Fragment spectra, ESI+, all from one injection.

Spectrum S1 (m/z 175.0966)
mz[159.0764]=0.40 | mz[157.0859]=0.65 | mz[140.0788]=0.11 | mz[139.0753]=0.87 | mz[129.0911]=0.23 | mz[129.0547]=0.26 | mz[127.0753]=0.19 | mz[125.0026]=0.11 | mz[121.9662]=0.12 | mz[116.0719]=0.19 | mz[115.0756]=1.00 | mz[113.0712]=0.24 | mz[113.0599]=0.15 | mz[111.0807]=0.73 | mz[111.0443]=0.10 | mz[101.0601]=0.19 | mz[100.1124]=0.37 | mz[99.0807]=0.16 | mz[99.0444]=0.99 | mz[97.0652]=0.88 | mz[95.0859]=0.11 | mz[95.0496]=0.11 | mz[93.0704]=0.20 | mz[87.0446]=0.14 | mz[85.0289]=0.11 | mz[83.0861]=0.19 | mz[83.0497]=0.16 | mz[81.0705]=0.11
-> Ion formula C8H15O4+; adduct and structure open. Observed at 38 s.
Peaks:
  157.0859 C8H13O3+ (H2O lost)
  139.0753 C8H11O2+ (2 H2O lost)
  129.0911 C7H13O2+ (CH2O2 lost)
  129.0547 C6H9O3+ (C2H6O lost)
  127.0753 C7H11O2+ (CH4O2 lost)
  115.0756 C6H11O2+ (C2H4O2 lost)
  113.0599 C6H9O2+ (C2H6O2 lost)
  111.0807 C7H11O+ (CH2O2 + H2O lost)
  111.0443 C6H7O2+ (C2H8O2 lost)
  101.0601 C5H9O2+ (C3H6O2 lost)
  99.0807 C6H11O+ (C2H4O3 lost)
  99.0444 C5H7O2+ (C3H8O2 lost)
  97.0652 C6H9O+ (C2H6O3 lost)
  95.0859 C7H11+ (CH4O4 lost)
  95.0496 C6H7O+ (C2H8O3 lost)
  93.0704 C7H9+ (CH6O4 lost)
  87.0446 C4H7O2+ (C4H8O2 lost)
  85.0289 C4H5O2+ (C4H10O2 lost)
  83.0861 C6H11+ (C2H4O4 lost)
  83.0497 C5H7O+ (C3H8O3 lost)
  81.0705 C6H9+ (C2H6O4 lost)

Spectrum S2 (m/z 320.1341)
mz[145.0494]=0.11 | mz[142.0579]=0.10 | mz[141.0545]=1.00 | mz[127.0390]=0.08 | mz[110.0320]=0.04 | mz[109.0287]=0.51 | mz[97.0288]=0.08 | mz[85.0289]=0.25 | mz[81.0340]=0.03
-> Ion formula C13H22NO8+; adduct and structure open. Likely class: Organooxygen compounds. Observed at 34 s.
Peaks:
  145.0494 C6H9O4+ (C7H13NO4 lost)
  141.0545 C7H9O3+ (C6H13NO5 lost)
  127.0390 C6H7O3+ (C7H15NO5 lost)
  109.0287 C6H5O2+
  97.0288 C5H5O2+
  85.0289 C4H5O2+

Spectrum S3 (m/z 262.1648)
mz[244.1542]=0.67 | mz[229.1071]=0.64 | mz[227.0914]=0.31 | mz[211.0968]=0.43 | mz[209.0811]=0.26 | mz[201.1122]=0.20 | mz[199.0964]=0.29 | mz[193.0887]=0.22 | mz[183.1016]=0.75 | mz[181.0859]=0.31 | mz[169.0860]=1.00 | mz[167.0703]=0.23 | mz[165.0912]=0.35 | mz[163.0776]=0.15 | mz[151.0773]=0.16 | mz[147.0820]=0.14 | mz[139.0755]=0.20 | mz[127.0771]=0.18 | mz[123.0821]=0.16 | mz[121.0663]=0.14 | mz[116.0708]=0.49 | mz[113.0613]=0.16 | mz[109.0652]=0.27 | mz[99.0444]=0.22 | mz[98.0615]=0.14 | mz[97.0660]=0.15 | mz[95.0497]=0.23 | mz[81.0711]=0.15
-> Ion formula probably C12H24NO5+. Observed at 53 s.
Peaks:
  244.1542 C12H22NO4+ (H2O lost)
  201.1122 C10H17O4+ (C2H7NO lost)
  199.0964 C10H15O4+ (C2H9NO lost)
  183.1016 C10H15O3+ (C2H9NO2 lost)
  181.0859 C10H13O3+ (C2H11NO2 lost)
  169.0860 C9H13O3+ (C3H11NO2 lost)
  167.0703 C9H11O3+ (C3H13NO2 lost)
  165.0912 C10H13O2+ (C2H11NO3 lost)
  139.0755 C8H11O2+ (C4H13NO3 lost)
  109.0652 C7H9O+ (C5H15NO4 lost)
  99.0444 C5H7O2+ (C7H17NO3 lost)
  95.0497 C6H7O+ (C6H17NO4 lost)

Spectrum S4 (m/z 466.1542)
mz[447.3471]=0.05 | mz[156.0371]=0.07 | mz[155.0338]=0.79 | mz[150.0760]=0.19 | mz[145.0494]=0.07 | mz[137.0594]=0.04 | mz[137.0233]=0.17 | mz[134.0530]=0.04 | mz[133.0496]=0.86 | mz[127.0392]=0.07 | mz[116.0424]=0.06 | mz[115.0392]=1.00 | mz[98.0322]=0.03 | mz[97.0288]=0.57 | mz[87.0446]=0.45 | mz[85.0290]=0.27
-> Ion C18H28NO13+, likely [M+NH4]+ of C18H24O13; structure open. Observed at 63 s.
Chance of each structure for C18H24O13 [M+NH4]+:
  O=C(OC1OC(COC2OCC(O)(CO)C2O)C(O)C(O)C1O)c1ccc(O)c(O)c1 13%
  O=C(O)c1ccc(O)c(OC2OC(COC3OCC(O)(CO)C3O)C(O)C(O)C2O)c1 (in silico) 4%
  O=C(O)c1ccc(OC2OC(COC3OCC(O)(CO)C3O)C(O)C(O)C2O)c(O)c1 (in silico) 4%
  not listed 79%
Peaks:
  155.0338 C7H7O4+
  150.0760 C5H12NO4+
  145.0494 C6H9O4+
  137.0594 C8H9O2+
  137.0233 C7H5O3+
  133.0496 C5H9O4+
  127.0392 C6H7O3+
  115.0392 C5H7O3+
  97.0288 C5H5O2+
  87.0446 C4H7O2+
  85.0290 C4H5O2+

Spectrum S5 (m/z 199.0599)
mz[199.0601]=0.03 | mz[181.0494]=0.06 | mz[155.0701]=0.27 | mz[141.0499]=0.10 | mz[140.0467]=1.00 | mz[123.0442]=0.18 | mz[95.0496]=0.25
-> Syringic acid, C9H10O5, [M+H]+, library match (level 2). SMILES COc1cc(C(=O)O)cc(OC)c1O. Observed at 62 s.
Peaks:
  199.0601 C9H11O5+ (precursor)
  181.0494 C9H9O4+ (H2O lost)
  155.0701 C8H11O3+ (CO2 lost)
  140.0467 C7H8O3+•
  123.0442 C7H7O2+ (C2H4O3 lost)
  95.0496 C6H7O+ (C3H4O4 lost)

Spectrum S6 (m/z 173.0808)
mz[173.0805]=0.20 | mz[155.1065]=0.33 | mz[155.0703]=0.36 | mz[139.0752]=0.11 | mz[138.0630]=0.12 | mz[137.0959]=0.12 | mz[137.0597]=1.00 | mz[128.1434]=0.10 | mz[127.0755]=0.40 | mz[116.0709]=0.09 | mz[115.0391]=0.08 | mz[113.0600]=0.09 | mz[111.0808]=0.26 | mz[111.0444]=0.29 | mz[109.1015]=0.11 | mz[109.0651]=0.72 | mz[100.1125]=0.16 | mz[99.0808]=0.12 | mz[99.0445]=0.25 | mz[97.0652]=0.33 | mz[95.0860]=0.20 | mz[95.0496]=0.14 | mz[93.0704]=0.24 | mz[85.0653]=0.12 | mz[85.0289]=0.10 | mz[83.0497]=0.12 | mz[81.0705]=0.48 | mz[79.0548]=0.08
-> Ion formula C8H13O4+; adduct and structure open. Observed at 50 s.
Peaks:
  173.0805 C8H13O4+ (precursor)
  155.0703 C8H11O3+ (H2O lost)
  137.0597 C8H9O2+ (2 H2O lost)
  127.0755 C7H11O2+ (CH2O2 lost)
  115.0391 C5H7O3+ (C3H6O lost)
  113.0600 C6H9O2+ (C2H4O2 lost)
  111.0808 C7H11O+ (CH2O3 lost)
  111.0444 C6H7O2+ (C2H6O2 lost)
  109.0651 C7H9O+ (CH2O2 + H2O lost)
  99.0808 C6H11O+ (C2H2O3 lost)
  99.0445 C5H7O2+ (C3H6O2 lost)
  97.0652 C6H9O+ (C2H4O3 lost)
  95.0860 C7H11+ (CH2O4 lost)
  95.0496 C6H7O+ (C2H6O3 lost)
  93.0704 C7H9+ (CH4O4 lost)
  85.0653 C5H9O+ (C3H4O3 lost)
  85.0289 C4H5O2+ (C4H8O2 lost)
  83.0497 C5H7O+ (C3H6O3 lost)
  81.0705 C6H9+ (C2H4O4 lost)
  79.0548 C6H7+ (C2H6O4 lost)

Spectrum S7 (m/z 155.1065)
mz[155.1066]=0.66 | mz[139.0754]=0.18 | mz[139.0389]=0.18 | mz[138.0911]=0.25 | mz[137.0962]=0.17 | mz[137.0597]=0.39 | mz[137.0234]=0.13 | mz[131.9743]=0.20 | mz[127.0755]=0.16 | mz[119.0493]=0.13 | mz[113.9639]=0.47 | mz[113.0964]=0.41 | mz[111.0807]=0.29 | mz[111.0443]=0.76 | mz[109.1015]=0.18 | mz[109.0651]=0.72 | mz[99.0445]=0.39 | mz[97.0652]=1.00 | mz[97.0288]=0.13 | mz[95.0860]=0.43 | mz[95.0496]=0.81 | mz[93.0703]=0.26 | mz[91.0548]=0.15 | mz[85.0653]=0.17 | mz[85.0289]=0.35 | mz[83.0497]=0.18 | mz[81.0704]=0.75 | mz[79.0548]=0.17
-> Ion formula C9H15O2+; adduct and structure open. Observed at 49 s.
Peaks:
  155.1066 C9H15O2+ (precursor)
  139.0754 C8H11O2+ (CH4 lost)
  137.0962 C9H13O+ (H2O lost)
  127.0755 C7H11O2+ (C2H4 lost)
  113.0964 C7H13O+ (C2H2O lost)
  111.0807 C7H11O+ (C2H4O lost)
  111.0443 C6H7O2+ (C3H8 lost)
  109.1015 C8H13+ (CH2O2 lost)
  109.0651 C7H9O+ (C2H6O lost)
  99.0445 C5H7O2+ (C4H8 lost)
  97.0652 C6H9O+ (C3H6O lost)
  97.0288 C5H5O2+ (C4H10 lost)
  95.0860 C7H11+ (C2H4O2 lost)
  95.0496 C6H7O+ (C3H8O lost)
  93.0703 C7H9+ (C2H6O2 lost)
  91.0548 C7H7+ (C2H8O2 lost)
  85.0653 C5H9O+ (C4H6O lost)
  85.0289 C4H5O2+ (C5H10 lost)
  83.0497 C5H7O+ (C4H8O lost)
  81.0704 C6H9+ (C3H6O2 lost)
  79.0548 C6H7+ (C3H8O2 lost)

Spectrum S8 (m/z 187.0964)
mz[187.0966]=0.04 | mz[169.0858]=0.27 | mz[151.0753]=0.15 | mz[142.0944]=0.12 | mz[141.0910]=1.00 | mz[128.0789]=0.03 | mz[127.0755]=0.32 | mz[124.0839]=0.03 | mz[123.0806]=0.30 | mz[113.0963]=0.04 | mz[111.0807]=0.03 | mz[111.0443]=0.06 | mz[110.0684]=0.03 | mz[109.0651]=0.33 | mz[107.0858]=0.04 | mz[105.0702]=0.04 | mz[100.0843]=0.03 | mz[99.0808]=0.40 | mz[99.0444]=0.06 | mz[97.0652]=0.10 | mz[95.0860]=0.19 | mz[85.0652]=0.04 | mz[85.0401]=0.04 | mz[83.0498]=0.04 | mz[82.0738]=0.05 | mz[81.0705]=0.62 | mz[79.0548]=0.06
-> Ion C9H15O4+, likely [M+H]+ of C9H14O4; structure open. Observed at 53 s.
Peaks:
  187.0966 C9H15O4+ (precursor)
  169.0858 C9H13O3+ (H2O lost)
  151.0753 C9H11O2+ (2 H2O lost)
  141.0910 C8H13O2+ (CH2O2 lost)
  127.0755 C7H11O2+ (C2H4O2 lost)
  111.0443 C6H7O2+ (C3H8O2 lost)
  109.0651 C7H9O+ (C2H6O3 lost)
  107.0858 C8H11+ (CH4O4 lost)
  99.0808 C6H11O+ (C3H4O3 lost)
  99.0444 C5H7O2+ (C4H8O2 lost)
  97.0652 C6H9O+ (C3H6O3 lost)
  95.0860 C7H11+ (C2H4O4 lost)
  81.0705 C6H9+ (C3H6O4 lost)
  79.0548 C6H7+ (C3H8O4 lost)

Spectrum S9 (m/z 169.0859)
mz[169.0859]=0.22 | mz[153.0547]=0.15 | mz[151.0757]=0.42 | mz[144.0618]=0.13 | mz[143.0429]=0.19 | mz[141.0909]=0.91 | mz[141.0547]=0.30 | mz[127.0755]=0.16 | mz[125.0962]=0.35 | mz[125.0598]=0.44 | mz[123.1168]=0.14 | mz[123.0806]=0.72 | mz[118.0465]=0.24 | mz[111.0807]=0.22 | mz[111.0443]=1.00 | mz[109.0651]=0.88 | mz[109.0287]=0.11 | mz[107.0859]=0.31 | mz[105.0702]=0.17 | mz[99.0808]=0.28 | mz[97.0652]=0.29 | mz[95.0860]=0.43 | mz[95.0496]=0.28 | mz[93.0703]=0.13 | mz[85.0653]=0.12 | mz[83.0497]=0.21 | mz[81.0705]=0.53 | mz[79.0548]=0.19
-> Ion formula C9H13O3+; adduct and structure open. Observed at 57 s.
Peaks:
  169.0859 C9H13O3+ (precursor)
  153.0547 C8H9O3+ (CH4 lost)
  151.0757 C9H11O2+ (H2O lost)
  141.0909 C8H13O2+ (CO lost)
  141.0547 C7H9O3+ (C2H4 lost)
  127.0755 C7H11O2+ (C2H2O lost)
  125.0598 C7H9O2+ (C2H4O lost)
  111.0807 C7H11O+ (C2H2O2 lost)
  111.0443 C6H7O2+ (C3H6O lost)
  109.0651 C7H9O+ (C2H4O2 lost)
  109.0287 C6H5O2+ (C3H8O lost)
  107.0859 C8H11+ (CH2O3 lost)
  105.0702 C8H9+ (CH2O2 + H2O lost)
  99.0808 C6H11O+ (C3H2O2 lost)
  97.0652 C6H9O+ (C3H4O2 lost)
  95.0860 C7H11+ (C2H2O3 lost)
  95.0496 C6H7O+ (C3H6O2 lost)
  93.0703 C7H9+ (C2H4O3 lost)
  85.0653 C5H9O+ (C4H4O2 lost)
  83.0497 C5H7O+ (C4H6O2 lost)
  81.0705 C6H9+ (C3H4O3 lost)
  79.0548 C6H7+ (C3H6O3 lost)

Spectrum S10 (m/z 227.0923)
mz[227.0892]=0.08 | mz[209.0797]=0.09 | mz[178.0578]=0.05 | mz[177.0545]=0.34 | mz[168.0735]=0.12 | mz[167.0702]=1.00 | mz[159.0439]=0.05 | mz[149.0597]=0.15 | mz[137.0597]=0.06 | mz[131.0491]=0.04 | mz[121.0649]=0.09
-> Ion C11H15O5+, likely [M+H]+ of C11H14O5; structure open. Observed at 32 s.
Peaks:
  227.0892 C11H15O5+ (precursor)
  177.0545 C10H9O3+ (CH6O2 lost)
  167.0702 C9H11O3+ (C2H4O2 lost)
  159.0439 C10H7O2+ (CH8O3 lost)
  149.0597 C9H9O2+ (C2H6O3 lost)
  137.0597 C8H9O2+ (C3H6O3 lost)
  131.0491 C9H7O+ (C2H8O4 lost)
  121.0649 C8H9O+ (C3H6O4 lost)

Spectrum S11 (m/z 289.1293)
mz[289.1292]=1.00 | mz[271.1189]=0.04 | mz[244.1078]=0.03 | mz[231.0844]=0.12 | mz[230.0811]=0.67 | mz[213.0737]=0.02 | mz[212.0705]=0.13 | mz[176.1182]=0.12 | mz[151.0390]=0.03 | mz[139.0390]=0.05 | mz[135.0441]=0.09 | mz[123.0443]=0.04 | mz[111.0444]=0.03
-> Ion formula C14H17N4O3+; adduct and structure open. Observed at 46 s.
Peaks:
  289.1292 C14H17N4O3+ (precursor)
  271.1189 C14H15N4O2+ (H2O lost)
  230.0811 C13H12NO3+ (CH5N3 lost)
  212.0705 C13H10NO2+ (CH7N3O lost)
  176.1182 C10H14N3+ (C4H3NO3 lost)
  139.0390 C7H7O3+ (C7H10N4 lost)
  135.0441 C8H7O2+ (C6H10N4O lost)
  123.0443 C7H7O2+ (C7H10N4O lost)

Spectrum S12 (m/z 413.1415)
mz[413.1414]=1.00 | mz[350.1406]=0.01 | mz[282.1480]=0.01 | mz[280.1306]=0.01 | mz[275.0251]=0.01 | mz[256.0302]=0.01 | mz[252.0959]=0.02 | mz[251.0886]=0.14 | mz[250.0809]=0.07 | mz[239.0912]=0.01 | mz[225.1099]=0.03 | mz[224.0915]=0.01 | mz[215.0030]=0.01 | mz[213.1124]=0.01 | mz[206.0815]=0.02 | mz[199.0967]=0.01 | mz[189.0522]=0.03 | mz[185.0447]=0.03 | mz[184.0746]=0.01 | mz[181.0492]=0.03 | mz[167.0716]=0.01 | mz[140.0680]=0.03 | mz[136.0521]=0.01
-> Ion C17H26NaO10+, likely [M+Na]+ of C17H26O10; structure open. Observed at 49 s.
Chance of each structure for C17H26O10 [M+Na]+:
  COc1cc(CC(O)CO)cc(OC)c1OC1OC(CO)C(O)C(O)C1O 48%
  not listed 52%
Peaks:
  413.1414 C17H26NaO10+ (precursor)
  251.0886 C11H16NaO5+ (C6H10O5 lost)
  250.0809 C11H15NaO5+•
  239.0912 C12H15O5+ (C5H11NaO5 lost)
  225.1099 C10H18NaO4+ (C7H8O6 lost)
  215.0030 C4H7O10+ (C13H19Na lost)
  213.1124 C11H17O4+
  199.0967 C10H15O4+
  189.0522 C9H10NaO3+
  185.0447 C8H9O5+
  181.0492 C9H9O4+

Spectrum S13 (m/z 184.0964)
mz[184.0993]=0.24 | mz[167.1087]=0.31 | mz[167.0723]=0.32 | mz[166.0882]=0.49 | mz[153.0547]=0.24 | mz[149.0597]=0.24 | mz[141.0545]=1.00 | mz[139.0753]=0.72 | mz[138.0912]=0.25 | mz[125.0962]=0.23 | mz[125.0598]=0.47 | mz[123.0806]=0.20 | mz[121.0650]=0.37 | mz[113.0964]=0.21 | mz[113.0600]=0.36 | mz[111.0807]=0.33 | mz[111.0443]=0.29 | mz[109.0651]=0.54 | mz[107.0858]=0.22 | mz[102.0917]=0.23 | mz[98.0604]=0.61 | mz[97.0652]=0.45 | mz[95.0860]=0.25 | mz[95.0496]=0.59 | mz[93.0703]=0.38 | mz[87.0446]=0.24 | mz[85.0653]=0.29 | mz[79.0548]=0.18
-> Ion formula C9H14NO3+; adduct and structure open. Observed at 52 s.
Peaks:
  153.0547 C8H9O3+ (CH5N lost)
  149.0597 C9H9O2+ (H2O + NH3 lost)
  141.0545 C7H9O3+ (C2H5N lost)
  139.0753 C8H11O2+ (CH3NO lost)
  138.0912 C8H12NO+ (CH2O2 lost)
  125.0598 C7H9O2+ (C2H5NO lost)
  121.0650 C8H9O+ (CH5NO2 lost)
  113.0964 C7H13O+ (C2HNO2 lost)
  113.0600 C6H9O2+ (C3H5NO lost)
  111.0807 C7H11O+ (C2H3NO2 lost)
  111.0443 C6H7O2+ (C3H7NO lost)
  109.0651 C7H9O+ (C2H5NO2 lost)
  107.0858 C8H11+ (CH3NO3 lost)
  102.0917 C5H12NO+ (C4H2O2 lost)
  98.0604 C5H8NO+ (C4H6O2 lost)
  97.0652 C6H9O+ (C3H5NO2 lost)
  95.0860 C7H11+ (C2H3NO3 lost)
  95.0496 C6H7O+ (C3H7NO2 lost)
  93.0703 C7H9+ (C2H5NO3 lost)
  87.0446 C4H7O2+ (C5H7NO lost)
  85.0653 C5H9O+ (C4H5NO2 lost)
  79.0548 C6H7+ (C3H7NO3 lost)

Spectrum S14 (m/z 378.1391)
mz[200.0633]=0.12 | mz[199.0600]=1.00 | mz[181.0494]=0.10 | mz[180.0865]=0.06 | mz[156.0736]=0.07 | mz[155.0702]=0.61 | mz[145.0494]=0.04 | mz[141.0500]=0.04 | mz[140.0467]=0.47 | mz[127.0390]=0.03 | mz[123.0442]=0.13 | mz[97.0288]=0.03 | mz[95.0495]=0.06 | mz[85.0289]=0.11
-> [M+NH4]+ of C15H20O10: Glucosyringic acid, COc1cc(C(=O)O)cc(OC)c1OC1OC(CO)C(O)C(O)C1O, or an isomer much like it. Observed at 62 s.
Chance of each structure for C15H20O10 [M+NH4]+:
  Glucosyringic acid, COc1cc(C(=O)O)cc(OC)c1OC1OC(CO)C(O)C(O)C1O 40%
  Benzoic acid + 1O, 2MeO, O-Hex, COc1cc(C(=O)OC2OC(CO)C(O)C(O)C2O)cc(OC)c1O 12%
  not listed 48%
Peaks:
  199.0600 C9H11O5+ (C6H13NO5 lost)
  181.0494 C9H9O4+ (C6H15NO6 lost)
  180.0865 C6H14NO5+ (C9H10O5 lost)
  155.0702 C8H11O3+
  145.0494 C6H9O4+
  140.0467 C7H8O3+•
  123.0442 C7H7O2+
  95.0495 C6H7O+
  85.0289 C4H5O2+

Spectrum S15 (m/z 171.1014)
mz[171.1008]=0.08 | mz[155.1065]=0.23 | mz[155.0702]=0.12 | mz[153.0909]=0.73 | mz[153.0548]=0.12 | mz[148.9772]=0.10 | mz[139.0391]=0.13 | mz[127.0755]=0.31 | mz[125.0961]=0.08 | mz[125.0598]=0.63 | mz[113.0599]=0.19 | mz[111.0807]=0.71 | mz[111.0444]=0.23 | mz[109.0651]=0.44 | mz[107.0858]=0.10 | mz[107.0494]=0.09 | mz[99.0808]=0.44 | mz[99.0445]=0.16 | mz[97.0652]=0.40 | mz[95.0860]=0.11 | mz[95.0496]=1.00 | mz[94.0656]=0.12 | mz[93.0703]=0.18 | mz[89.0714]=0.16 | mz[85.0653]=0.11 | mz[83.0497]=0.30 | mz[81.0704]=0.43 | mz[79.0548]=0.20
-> Ion formula C9H15O3+; adduct and structure open. Observed at 39 s.
Peaks:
  171.1008 C9H15O3+ (precursor)
  155.0702 C8H11O3+ (CH4 lost)
  127.0755 C7H11O2+ (C2H4O lost)
  125.0598 C7H9O2+ (C2H6O lost)
  113.0599 C6H9O2+ (C3H6O lost)
  111.0807 C7H11O+ (C2H4O2 lost)
  111.0444 C6H7O2+ (C3H8O lost)
  109.0651 C7H9O+ (C2H6O2 lost)
  107.0858 C8H11+ (CH2O2 + H2O lost)
  107.0494 C7H7O+ (C2H8O2 lost)
  99.0808 C6H11O+ (C3H4O2 lost)
  99.0445 C5H7O2+ (C4H8O lost)
  97.0652 C6H9O+ (C3H6O2 lost)
  95.0860 C7H11+ (C2H4O3 lost)
  95.0496 C6H7O+ (C3H8O2 lost)
  93.0703 C7H9+ (C2H6O3 lost)
  85.0653 C5H9O+ (C4H6O2 lost)
  83.0497 C5H7O+ (C4H8O2 lost)
  81.0704 C6H9+ (C3H6O3 lost)
  79.0548 C6H7+ (C3H8O3 lost)

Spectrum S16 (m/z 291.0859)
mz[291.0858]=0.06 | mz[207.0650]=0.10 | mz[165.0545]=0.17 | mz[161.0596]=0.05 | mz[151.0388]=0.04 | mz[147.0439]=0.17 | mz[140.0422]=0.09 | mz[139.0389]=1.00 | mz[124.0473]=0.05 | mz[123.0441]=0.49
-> Level 2: epicatechin | C15H14O6 | [M+H]+ | Oc1cc(O)c2c(c1)OC(c1ccc(O)c(O)c1)C(O)C2 Alternative with the same formula: 3`,4,4`,5,7-Pentahydroxyflavan (Oc1cc(O)c2c(c1)OC(c1ccc(O)c(O)c1)CC2O). Observed at 59 s.
Peaks:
  291.0858 C15H15O6+ (precursor)
  207.0650 C11H11O4+ (C4H4O2 lost)
  165.0545 C9H9O3+ (C6H6O3 lost)
  161.0596 C10H9O2+ (C5H6O4 lost)
  151.0388 C8H7O3+ (C7H8O3 lost)
  147.0439 C9H7O2+ (C6H8O4 lost)
  139.0389 C7H7O3+ (C8H8O3 lost)
  123.0441 C7H7O2+ (C8H8O4 lost)

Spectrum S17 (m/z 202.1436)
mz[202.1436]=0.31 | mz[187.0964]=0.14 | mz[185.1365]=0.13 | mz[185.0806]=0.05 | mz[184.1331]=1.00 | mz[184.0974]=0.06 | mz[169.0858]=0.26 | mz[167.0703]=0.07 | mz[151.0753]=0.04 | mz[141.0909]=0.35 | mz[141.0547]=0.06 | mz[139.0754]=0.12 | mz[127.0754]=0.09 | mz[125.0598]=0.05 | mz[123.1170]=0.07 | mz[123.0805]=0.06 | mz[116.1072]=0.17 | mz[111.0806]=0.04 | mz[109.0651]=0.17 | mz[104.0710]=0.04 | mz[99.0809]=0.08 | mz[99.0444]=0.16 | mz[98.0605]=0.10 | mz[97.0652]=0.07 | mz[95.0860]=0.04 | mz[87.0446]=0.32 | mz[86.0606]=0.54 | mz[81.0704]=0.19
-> Ion C10H20NO3+, likely [M+H]+ of C10H19NO3; structure open. Observed at 53 s.
Peaks:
  202.1436 C10H20NO3+ (precursor)
  184.1331 C10H18NO2+ (H2O lost)
  141.0909 C8H13O2+ (C2H7NO lost)
  139.0754 C8H11O2+ (C2H9NO lost)
  127.0754 C7H11O2+ (C3H9NO lost)
  125.0598 C7H9O2+ (C3H11NO lost)
  123.1170 C9H15+ (CH5NO3 lost)
  116.1072 C6H14NO+ (C4H6O2 lost)
  109.0651 C7H9O+ (C3H11NO2 lost)
  104.0710 C4H10NO2+ (C6H10O lost)
  99.0809 C6H11O+ (C4H9NO2 lost)
  99.0444 C5H7O2+ (C5H13NO lost)
  98.0605 C5H8NO+ (C5H12O2 lost)
  97.0652 C6H9O+ (C4H11NO2 lost)
  87.0446 C4H7O2+ (C6H13NO lost)
  86.0606 C4H8NO+ (C6H12O2 lost)
  81.0704 C6H9+ (C4H11NO3 lost)

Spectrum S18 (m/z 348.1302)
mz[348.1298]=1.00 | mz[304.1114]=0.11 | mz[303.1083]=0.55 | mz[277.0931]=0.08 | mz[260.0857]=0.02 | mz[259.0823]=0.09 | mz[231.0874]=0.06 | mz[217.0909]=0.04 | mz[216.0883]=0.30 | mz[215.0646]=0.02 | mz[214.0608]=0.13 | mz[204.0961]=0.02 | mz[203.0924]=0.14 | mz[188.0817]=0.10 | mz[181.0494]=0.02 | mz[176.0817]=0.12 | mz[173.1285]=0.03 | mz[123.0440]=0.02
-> [M+H]+ of C15H17N5O5: Kinetin Riboside, OCC1OC(n2cnc3c(NCc4ccco4)ncnc32)C(O)C1O, or an isomer much like it. Observed at 34 s.
Chance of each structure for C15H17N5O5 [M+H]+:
  Kinetin Riboside, OCC1OC(n2cnc3c(NCc4ccco4)ncnc32)C(O)C1O 48%
  CC#Cc1nc(N)c2c(C(N)=O)cn(C3OC(CO)C(O)C3O)c2n1 6%
  not listed 46%
Peaks:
  348.1298 C15H18N5O5+ (precursor)
  303.1083 C14H15N4O4+ (CH3NO lost)
  277.0931 C12H13N4O4+ (C3H5NO lost)
  259.0823 C12H11N4O3+ (C3H7NO2 lost)
  231.0874 C11H11N4O2+ (C4H7NO3 lost)
  216.0883 C10H10N5O+ (C5H8O4 lost)
  214.0608 C11H8N3O2+ (C4H10N2O3 lost)
  203.0924 C10H11N4O+ (C5H7NO4 lost)
  188.0817 C10H10N3O+ (C5H8N2O4 lost)
  176.0817 C9H10N3O+ (C6H8N2O4 lost)

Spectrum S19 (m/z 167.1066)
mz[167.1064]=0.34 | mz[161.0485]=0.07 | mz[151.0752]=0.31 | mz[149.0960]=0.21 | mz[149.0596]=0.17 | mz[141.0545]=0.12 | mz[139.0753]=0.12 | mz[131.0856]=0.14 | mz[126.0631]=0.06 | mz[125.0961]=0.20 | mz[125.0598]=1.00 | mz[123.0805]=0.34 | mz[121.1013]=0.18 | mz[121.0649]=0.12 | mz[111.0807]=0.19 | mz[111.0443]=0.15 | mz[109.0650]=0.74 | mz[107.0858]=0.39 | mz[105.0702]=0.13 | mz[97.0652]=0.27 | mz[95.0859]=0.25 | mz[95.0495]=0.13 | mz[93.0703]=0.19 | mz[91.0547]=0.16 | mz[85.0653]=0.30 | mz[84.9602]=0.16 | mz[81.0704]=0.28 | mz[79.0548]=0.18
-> Ion formula C10H15O2+; adduct and structure open. Observed at 65 s.
Peaks:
  167.1064 C10H15O2+ (precursor)
  151.0752 C9H11O2+ (CH4 lost)
  139.0753 C8H11O2+ (C2H4 lost)
  131.0856 C10H11+ (2 H2O lost)
  125.0598 C7H9O2+ (C3H6 lost)
  121.0649 C8H9O+ (C2H6O lost)
  111.0807 C7H11O+ (C3H4O lost)
  111.0443 C6H7O2+ (C4H8 lost)
  109.0650 C7H9O+ (C3H6O lost)
  107.0858 C8H11+ (C2H4O2 lost)
  105.0702 C8H9+ (C2H6O2 lost)
  97.0652 C6H9O+ (C4H6O lost)
  95.0859 C7H11+ (C3H4O2 lost)
  95.0495 C6H7O+ (C4H8O lost)
  93.0703 C7H9+ (C3H6O2 lost)
  91.0547 C7H7+ (C3H8O2 lost)
  85.0653 C5H9O+ (C5H6O lost)
  81.0704 C6H9+ (C4H6O2 lost)
  79.0548 C6H7+ (C4H8O2 lost)

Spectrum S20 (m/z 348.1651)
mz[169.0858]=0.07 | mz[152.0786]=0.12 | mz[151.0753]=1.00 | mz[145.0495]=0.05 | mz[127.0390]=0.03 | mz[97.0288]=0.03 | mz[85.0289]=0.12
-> Tentative: Homovanillyl alcohol 4-O-glucoside (C15H22O8, [M+NH4]+), COc1cc(CCO)ccc1OC1OC(CO)C(O)C(O)C1O, or a close isomer. Observed at 65 s.
Peaks:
  169.0858 C9H13O3+ (C6H13NO5 lost)
  151.0753 C9H11O2+ (C6H15NO6 lost)
  145.0495 C6H9O4+
  85.0289 C4H5O2+

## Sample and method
Source given for the study: drinking fountain
Mass spectrometer: Q Exactive
Preparation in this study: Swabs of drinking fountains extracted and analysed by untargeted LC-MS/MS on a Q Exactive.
Setting: public drinking fountain
Material: drinking fountain swab
Title: Wide MS Course Human Habitat Group 5
Accession: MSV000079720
